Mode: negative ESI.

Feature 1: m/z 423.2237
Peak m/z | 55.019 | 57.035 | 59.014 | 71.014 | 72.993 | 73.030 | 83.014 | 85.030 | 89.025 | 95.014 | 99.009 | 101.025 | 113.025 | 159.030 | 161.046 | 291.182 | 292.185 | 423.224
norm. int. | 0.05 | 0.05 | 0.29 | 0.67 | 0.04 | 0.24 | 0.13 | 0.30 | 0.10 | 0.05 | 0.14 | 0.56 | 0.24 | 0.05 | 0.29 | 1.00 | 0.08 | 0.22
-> Ion formula C19H35O10-; adduct and structure open. Estimated probability 1.00. CE 27.5.
Assigned peaks: 423.224: C19H35O10- precursor; 291.182: C14H27O6-; 161.046: C6H9O5-; 159.030: C6H7O5-; 113.025: C5H5O3-; 101.025: C4H5O3-; 99.009: C4H3O3-; 95.014: C5H3O2-; 89.025: C3H5O3-; 85.030: C4H5O2-; 83.014: C4H3O2-; 73.030: C3H5O2-; 71.014: C3H3O2-; 59.014: C2H3O2-; 57.035: C3H5O-; 55.019: C3H3O-

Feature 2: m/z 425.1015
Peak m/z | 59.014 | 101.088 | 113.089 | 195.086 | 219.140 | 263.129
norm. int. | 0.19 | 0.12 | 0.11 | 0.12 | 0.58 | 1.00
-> Unknown. CE 27.5.

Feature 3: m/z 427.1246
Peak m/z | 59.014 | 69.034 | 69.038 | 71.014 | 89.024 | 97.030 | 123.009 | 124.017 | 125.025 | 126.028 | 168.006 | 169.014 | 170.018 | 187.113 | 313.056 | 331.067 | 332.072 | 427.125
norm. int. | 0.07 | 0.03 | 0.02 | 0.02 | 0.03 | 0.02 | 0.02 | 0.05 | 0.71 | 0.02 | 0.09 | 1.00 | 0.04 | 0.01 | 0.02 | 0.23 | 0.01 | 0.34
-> C19H23O11-; most likely C19H24O11 as [M-H]-. No structure assigned. Estimated probability 0.98. CE 27.5.
Assigned peaks: 427.125: C19H23O11- precursor; 331.067: C13H15O10- (loss of C6H8O); 169.014: C7H5O5-; 125.025: C6H5O3-; 59.014: C2H3O2-

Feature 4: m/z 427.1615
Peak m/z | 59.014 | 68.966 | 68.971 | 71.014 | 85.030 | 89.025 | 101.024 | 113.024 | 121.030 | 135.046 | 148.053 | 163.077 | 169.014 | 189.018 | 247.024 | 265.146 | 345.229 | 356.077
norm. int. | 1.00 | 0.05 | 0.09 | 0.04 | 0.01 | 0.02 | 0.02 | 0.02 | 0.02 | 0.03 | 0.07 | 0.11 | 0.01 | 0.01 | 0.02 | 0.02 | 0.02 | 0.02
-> Ion formula C20H27O10-; adduct and structure open. Estimated probability 0.99. CE 27.5.
Assigned peaks: 163.077: C10H11O2-; 71.014: C3H3O2-; 59.014: C2H3O2-

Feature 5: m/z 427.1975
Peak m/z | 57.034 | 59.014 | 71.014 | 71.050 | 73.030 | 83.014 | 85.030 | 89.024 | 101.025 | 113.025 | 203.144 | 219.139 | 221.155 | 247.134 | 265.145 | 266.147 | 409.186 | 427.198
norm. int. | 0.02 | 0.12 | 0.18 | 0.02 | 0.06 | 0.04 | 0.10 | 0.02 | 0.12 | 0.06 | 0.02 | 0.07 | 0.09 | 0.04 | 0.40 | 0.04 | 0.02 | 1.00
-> C21H31O9-; most likely C21H32O9 as [M-H]-. No structure assigned. Class: Prenol lipids. Estimated probability 0.94. CE 27.5.
Assigned peaks: 427.198: C21H31O9- precursor; 265.145: C15H21O4-; 247.134: C15H19O3-; 221.155: C14H21O2-; 219.139: C14H19O2-; 203.144: C14H19O-; 113.025: C5H5O3-; 101.025: C4H5O3-; 89.024: C3H5O3-; 85.030: C4H5O2-; 83.014: C4H3O2-; 73.030: C3H5O2-; 71.050: C4H7O-; 71.014: C3H3O2-; 59.014: C2H3O2-; 57.034: C3H5O-

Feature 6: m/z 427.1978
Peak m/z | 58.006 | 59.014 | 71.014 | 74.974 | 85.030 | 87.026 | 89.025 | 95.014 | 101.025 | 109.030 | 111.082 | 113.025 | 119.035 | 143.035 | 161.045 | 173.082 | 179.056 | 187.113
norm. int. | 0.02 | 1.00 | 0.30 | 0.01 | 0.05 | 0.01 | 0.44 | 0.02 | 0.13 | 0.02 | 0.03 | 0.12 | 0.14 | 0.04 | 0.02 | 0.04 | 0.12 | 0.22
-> Ion formula C21H31O9-; adduct and structure open. Estimated probability 0.99. CE 27.5.
Assigned peaks: 187.113: C13H15O-; 179.056: C6H11O6-; 173.082: C8H13O4-; 143.035: C6H7O4-; 119.035: C4H7O4-; 113.025: C5H5O3-; 101.025: C4H5O3-; 89.025: C3H5O3-; 85.030: C4H5O2-; 71.014: C3H3O2-; 59.014: C2H3O2-

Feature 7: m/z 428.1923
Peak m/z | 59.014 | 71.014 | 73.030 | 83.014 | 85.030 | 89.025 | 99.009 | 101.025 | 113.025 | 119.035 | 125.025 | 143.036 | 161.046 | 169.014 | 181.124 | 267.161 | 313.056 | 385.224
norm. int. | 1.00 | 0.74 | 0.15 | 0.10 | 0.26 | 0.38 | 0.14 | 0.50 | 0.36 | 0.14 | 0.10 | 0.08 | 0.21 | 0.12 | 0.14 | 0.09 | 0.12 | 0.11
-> Ion formula C20H30NO9-; adduct and structure open. Estimated probability 0.95. CE 27.5.
Assigned peaks: 313.056: C13H13O9-; 267.161: C15H23O4-; 181.124: C11H17O2-; 169.014: C7H5O5-; 161.046: C6H9O5-; 143.036: C6H7O4-; 125.025: C6H5O3-; 119.035: C4H7O4-; 113.025: C5H5O3-; 101.025: C4H5O3-; 99.009: C4H3O3-; 89.025: C3H5O3-; 85.030: C4H5O2-; 83.014: C4H3O2-; 73.030: C3H5O2-; 71.014: C3H3O2-; 59.014: C2H3O2-

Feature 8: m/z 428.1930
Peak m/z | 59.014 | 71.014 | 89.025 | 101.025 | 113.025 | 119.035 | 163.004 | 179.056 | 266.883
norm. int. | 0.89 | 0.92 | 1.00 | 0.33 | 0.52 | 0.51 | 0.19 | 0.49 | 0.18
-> Ion formula C20H30NO9-; adduct and structure open. Estimated probability 0.95. CE 27.5.
Assigned peaks: 179.056: C6H11O6-; 119.035: C4H7O4-; 113.025: C5H5O3-; 101.025: C4H5O3-; 89.025: C3H5O3-; 71.014: C3H3O2-; 59.014: C2H3O2-

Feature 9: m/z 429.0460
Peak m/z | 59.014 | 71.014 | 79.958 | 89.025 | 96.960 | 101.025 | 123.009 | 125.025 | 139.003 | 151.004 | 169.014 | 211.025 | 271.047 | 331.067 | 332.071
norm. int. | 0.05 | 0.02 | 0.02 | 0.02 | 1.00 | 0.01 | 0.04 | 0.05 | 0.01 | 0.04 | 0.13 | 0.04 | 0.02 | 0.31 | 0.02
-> Unassigned. CE 27.5.

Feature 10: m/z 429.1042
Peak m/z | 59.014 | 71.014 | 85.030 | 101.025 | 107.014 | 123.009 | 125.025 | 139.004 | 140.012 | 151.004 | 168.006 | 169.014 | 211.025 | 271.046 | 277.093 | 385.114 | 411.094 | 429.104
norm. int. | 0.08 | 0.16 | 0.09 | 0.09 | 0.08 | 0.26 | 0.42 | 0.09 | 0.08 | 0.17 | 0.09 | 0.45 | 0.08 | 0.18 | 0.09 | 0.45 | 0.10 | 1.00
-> C18H21O12-; most likely C18H22O12 as [M-H]-. No structure assigned. Estimated probability 0.99. CE 27.5.
Assigned peaks: 429.104: C18H21O12- precursor; 411.094: C18H19O11- (loss of H2O); 385.114: C17H21O10- (loss of CO2); 277.093: C11H17O8-; 271.046: C11H11O8-; 211.025: C9H7O6-; 169.014: C7H5O5-; 168.006: C7H4O5-•; 140.012: C6H4O4-•; 125.025: C6H5O3-; 101.025: C4H5O3-; 85.030: C4H5O2-; 71.014: C3H3O2-; 59.014: C2H3O2-

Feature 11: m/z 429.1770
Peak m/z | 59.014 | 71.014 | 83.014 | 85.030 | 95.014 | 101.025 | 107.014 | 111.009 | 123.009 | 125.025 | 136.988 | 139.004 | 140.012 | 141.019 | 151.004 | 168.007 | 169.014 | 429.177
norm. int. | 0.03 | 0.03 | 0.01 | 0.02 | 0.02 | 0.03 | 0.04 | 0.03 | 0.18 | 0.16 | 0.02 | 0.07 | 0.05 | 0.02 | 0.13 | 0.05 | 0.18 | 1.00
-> C20H29O10-; most likely C20H30O10 as [M-H]-. No structure assigned. Estimated probability 0.99. CE 27.5.
Assigned peaks: 429.177: C20H29O10- precursor; 169.014: C7H5O5-; 168.007: C7H4O5-•; 141.019: C6H5O4-; 140.012: C6H4O4-•; 125.025: C6H5O3-; 111.009: C5H3O3-; 101.025: C4H5O3-; 95.014: C5H3O2-; 85.030: C4H5O2-; 83.014: C4H3O2-; 71.014: C3H3O2-; 59.014: C2H3O2-
Possible structures for C20H30O10 [M-H]- (probability): CCCCCCCOC1OC(COC(=O)c2cc(O)c(O)c(O)c2)C(O)C(O)C1O (in silico) (0.19); CCCCCC(C)OC1OC(COC(=O)c2cc(O)c(O)c(O)c2)C(O)C(O)C1O (in silico) (0.03); something else (0.78)

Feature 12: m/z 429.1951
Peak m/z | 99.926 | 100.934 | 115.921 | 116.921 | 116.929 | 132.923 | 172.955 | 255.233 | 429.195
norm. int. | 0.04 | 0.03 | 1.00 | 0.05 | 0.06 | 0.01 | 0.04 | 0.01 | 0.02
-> No confident match or formula. CE 27.5.

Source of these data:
Source given for the study: Persicaria chinensis
Instrument: Q Exactive
Study: Reference metabolome of Persicaria chinensis, several tissues, redundant spectra removed
